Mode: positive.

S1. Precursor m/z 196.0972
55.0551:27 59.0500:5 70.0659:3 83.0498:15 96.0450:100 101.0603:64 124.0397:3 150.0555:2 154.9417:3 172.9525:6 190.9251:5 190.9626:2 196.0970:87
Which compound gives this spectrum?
Composition C10H14NO3+; not identified further. (p = 0.99). tR 0.3 min.
Annotated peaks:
  55.0551 C4H7+
  59.0500 C3H7O+
  83.0498 C5H7O+
  96.0450 C5H6NO+
  101.0603 C5H9O2+ (loss of C5H5NO)
  196.0970 C10H14NO3+ precursor
Structure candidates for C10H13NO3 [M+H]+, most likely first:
  5-(4-oxo-1-pyridinyl)pentanoic acid, O=C(O)CCCCn1ccc(=O)cc1: 0.14
  O=C([O-])CCCC[n+]1cccc(O)c1 (in silico): 0.03
  something else: 0.83

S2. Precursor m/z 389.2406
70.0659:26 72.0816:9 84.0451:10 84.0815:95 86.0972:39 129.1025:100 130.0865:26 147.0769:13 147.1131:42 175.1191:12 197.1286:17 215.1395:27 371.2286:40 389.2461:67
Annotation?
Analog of glutaminylleucyllysine (CC(C)CC(NC(=O)C(N)CCC(N)=O)C(=O)NC(CCCCN)C(=O)O); mass difference +0.9840, +O -HN. That gives C17H32N4O6 ([M+H]+). Most simply NH replaced by O (such as amide to acid), position undetermined. Treat the relationship as a lead only. tR 0.4 min.
Annotated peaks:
  70.0659 C4H8N+
  72.0816 C4H10N+
  84.0451 C4H6NO+
  84.0815 C5H10N+
  86.0972 C5H12N+
  129.1025 C6H13N2O+
  130.0865 C6H12NO2+
  147.0769 C5H11N2O3+
  147.1131 C6H15N2O2+
  175.1191 C6H15N4O2+
  197.1286 C10H17N2O2+
  215.1395 C10H19N2O3+

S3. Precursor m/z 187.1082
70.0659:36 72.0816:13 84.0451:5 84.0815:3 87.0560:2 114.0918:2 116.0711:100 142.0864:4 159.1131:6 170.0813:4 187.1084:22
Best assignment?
Composition C8H15N2O3+; not identified further. Likely class: Carboxylic acids and derivatives. (p = 1.00). tR 0.3 min.
Annotated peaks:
  70.0659 C4H8N+
  72.0816 C4H10N+
  84.0451 C4H6NO+
  116.0711 C5H10NO2+ (loss of C3H5NO)
  159.1131 C7H15N2O2+ (loss of CO)
  170.0813 C8H12NO3+ (loss of NH3)
  187.1084 C8H15N2O3+ precursor

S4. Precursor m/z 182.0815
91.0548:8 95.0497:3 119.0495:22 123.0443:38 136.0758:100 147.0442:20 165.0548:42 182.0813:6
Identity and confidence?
Tyrosine, C9H11NO3, [M+H]+, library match (level 2). SMILES NC(Cc1ccc(O)cc1)C(=O)O. Compound class: Carboxylic acids and derivatives. tR 0.4 min.
Annotated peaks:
  91.0548 C7H7+ (loss of C2H5NO3)
  95.0497 C6H7O+ (loss of C3H5NO2)
  119.0495 C8H7O+ (loss of CH5NO2)
  123.0443 C7H7O2+ (loss of C2H5NO)
  136.0758 C8H10NO+ (loss of CH2O2)
  147.0442 C9H7O2+ (loss of H2O + NH3)
  165.0548 C9H9O3+ (loss of NH3)
  182.0813 C9H12NO3+ precursor

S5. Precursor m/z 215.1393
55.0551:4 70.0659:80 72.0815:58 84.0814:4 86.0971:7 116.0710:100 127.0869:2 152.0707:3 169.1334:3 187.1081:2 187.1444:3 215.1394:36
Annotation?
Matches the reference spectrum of Valylproline. Formula C10H18N2O3, ion [M+H]+, structure CC(C)C(N)C(=O)N1CCCC1C(=O)O. Belongs to Carboxylic acids and derivatives. May be an in-source fragment of S2. tR 0.4 min.
Annotated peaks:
  55.0551 C4H7+
  70.0659 C4H8N+ pyrrolinium (proline/pyrrolidine immonium)
  72.0815 C4H10N+ valine immonium
  84.0814 C5H10N+
  86.0971 C5H12N+
  116.0710 C5H10NO2+ (loss of C5H9NO)
  127.0869 C6H11N2O+ (loss of C4H8O2)
  152.0707 C8H10NO2+ (loss of C2H9NO)
  215.1394 C10H19N2O3+ precursor

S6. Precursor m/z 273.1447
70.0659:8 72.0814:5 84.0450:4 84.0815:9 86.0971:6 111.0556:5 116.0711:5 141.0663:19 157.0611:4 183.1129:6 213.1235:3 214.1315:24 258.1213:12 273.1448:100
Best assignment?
C12H21N2O5+; most likely C12H20N2O5 as [M+H]+. No structure assigned. Likely class: Carboxylic acids and derivatives. (p = 0.70). tR 0.4 min.
Annotated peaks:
  70.0659 C4H8N+
  72.0814 C4H10N+
  84.0450 C4H6NO+
  84.0815 C5H10N+
  86.0971 C5H12N+
  111.0556 C5H7N2O+
  116.0711 C5H10NO2+
  141.0663 C6H9N2O2+
  157.0611 C6H9N2O3+
  183.1129 C9H15N2O2+ (loss of C3H6O3)
  213.1235 C10H17N2O3+ (loss of C2H4O2)
  258.1213 C11H18N2O5+•
  273.1448 C12H21N2O5+ precursor
Structure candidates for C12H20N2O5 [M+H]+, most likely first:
  CCNC1=C(OC)C(=NCC(=O)O)CC(O)(CO)C1: 0.07
  2-[[(2R)-piperidine-2-carbonyl]amino]hexanedioic acid, O=C(O)CCCC(NC(=O)C1CCCCN1)C(=O)O: 0.03
  something else: 0.90

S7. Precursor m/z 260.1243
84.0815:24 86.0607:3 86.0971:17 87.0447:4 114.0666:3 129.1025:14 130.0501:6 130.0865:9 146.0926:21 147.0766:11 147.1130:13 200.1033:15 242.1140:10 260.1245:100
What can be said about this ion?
Composition C10H18N3O5+; not identified further. (p = 0.98). tR 0.4 min.
Annotated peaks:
  84.0815 C5H10N+
  86.0607 C4H8NO+
  86.0971 C5H12N+
  87.0447 C4H7O2+
  114.0666 C4H8N3O+
  129.1025 C6H13N2O+
  130.0501 C5H8NO3+
  130.0865 C6H12NO2+
  146.0926 C5H12N3O2+
  147.0766 C5H11N2O3+
  147.1130 C6H15N2O2+
  200.1033 C8H14N3O3+ (loss of C2H4O2)
  242.1140 C10H16N3O4+ (loss of H2O)
  260.1245 C10H18N3O5+ precursor

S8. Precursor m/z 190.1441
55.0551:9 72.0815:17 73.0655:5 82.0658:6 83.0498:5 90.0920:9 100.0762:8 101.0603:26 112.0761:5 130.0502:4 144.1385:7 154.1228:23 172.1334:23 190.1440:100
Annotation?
C9H20NO3+; most likely C9H19NO3 as [M+H]+. No structure assigned. (p = 0.99). tR 0.4 min.
Annotated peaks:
  55.0551 C4H7+
  72.0815 C4H10N+
  73.0655 C4H9O+
  82.0658 C5H8N+
  83.0498 C5H7O+
  90.0920 C4H12NO+
  100.0762 C5H10NO+ (loss of C4H10O2)
  101.0603 C5H9O2+ (loss of C4H11NO)
  112.0761 C6H10NO+ (loss of C3H10O2)
  144.1385 C8H18NO+ (loss of CH2O2)
  154.1228 C9H16NO+ (loss of 2 H2O)
  172.1334 C9H18NO2+ (loss of H2O)
  190.1440 C9H20NO3+ precursor
Structure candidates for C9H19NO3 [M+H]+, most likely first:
  CC(O)C(C)NCCCCC(=O)O (in silico): 0.08
  5-(4-hydroxybutylamino)pentanoic acid, O=C(O)CCCCNCCCCO: 0.07
  something else: 0.85

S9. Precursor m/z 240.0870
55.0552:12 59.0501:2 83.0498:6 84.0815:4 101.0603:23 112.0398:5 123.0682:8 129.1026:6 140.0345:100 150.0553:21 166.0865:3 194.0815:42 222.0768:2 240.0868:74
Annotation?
C11H14NO5+; most likely C11H13NO5 as [M+H]+. No structure assigned. (p = 0.94). tR 0.3 min.
Annotated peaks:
  55.0552 C4H7+
  83.0498 C5H7O+
  101.0603 C5H9O2+
  112.0398 C5H6NO2+
  140.0345 C6H6NO3+
  150.0553 C8H8NO2+ (loss of C3H6O3)
  194.0815 C10H12NO3+ (loss of CH2O2)
  240.0868 C11H14NO5+ precursor

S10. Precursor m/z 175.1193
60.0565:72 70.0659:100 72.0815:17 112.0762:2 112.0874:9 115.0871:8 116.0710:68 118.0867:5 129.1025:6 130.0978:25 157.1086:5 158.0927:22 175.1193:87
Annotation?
Level 2: Arginine | C6H14N4O2 | [M+H]+ | NC(CCCNC(=N)N)C(=O)O. Compound class: Carboxylic acids and derivatives. tR 0.3 min.
Annotated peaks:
  70.0659 C4H8N+
  72.0815 C4H10N+
  112.0874 C5H10N3+ (loss of CH5NO2)
  115.0871 C5H11N2O+ (loss of CH4N2O)
  116.0710 C5H10NO2+ (loss of CH5N3)
  130.0978 C5H12N3O+ (loss of CH3NO)
  157.1086 C6H13N4O+ (loss of H2O)
  158.0927 C6H12N3O2+ (loss of NH3)
  175.1193 C6H15N4O2+ precursor

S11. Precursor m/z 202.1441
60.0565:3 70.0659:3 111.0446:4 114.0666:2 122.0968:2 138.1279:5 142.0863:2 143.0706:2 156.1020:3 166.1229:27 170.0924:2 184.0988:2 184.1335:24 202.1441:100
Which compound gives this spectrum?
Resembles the [M+H]+ spectrum of a known compound (CC(O)CNCCCCCC(=O)O, m/z 190.1438); the precursor differs by +C. Ion C10H20NO3+, neutral C10H19NO3. Treat the relationship as a lead only. tR 0.4 min.
Annotated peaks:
  70.0659 C4H8N+
  138.1279 C9H16N+ (loss of CH2O2 + H2O)
  166.1229 C10H16NO+ (loss of 2 H2O)
  184.1335 C10H18NO2+ (loss of H2O)
  202.1441 C10H20NO3+ precursor

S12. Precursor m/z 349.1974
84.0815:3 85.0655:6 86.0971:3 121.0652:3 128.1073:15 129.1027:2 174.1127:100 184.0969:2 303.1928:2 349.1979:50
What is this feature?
C15H29N2O7+; most likely C15H28N2O7 as [M+H]+. No structure assigned. Likely class: Carboxylic acids and derivatives. (p = 0.90). tR 0.4 min.
Annotated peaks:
  85.0655 C5H9O+
  128.1073 C7H14NO+
  174.1127 C8H16NO3+
  349.1979 C15H29N2O7+ precursor

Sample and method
Source: Homo sapiens
Instrument: Q Exactive
Method: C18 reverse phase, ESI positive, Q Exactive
Clinical group: rheumatoid arthritis
Extract: methanol-water (1:1)
Time: visit T3
Material: feces
Treatment: anti-inflammatory diet
Study: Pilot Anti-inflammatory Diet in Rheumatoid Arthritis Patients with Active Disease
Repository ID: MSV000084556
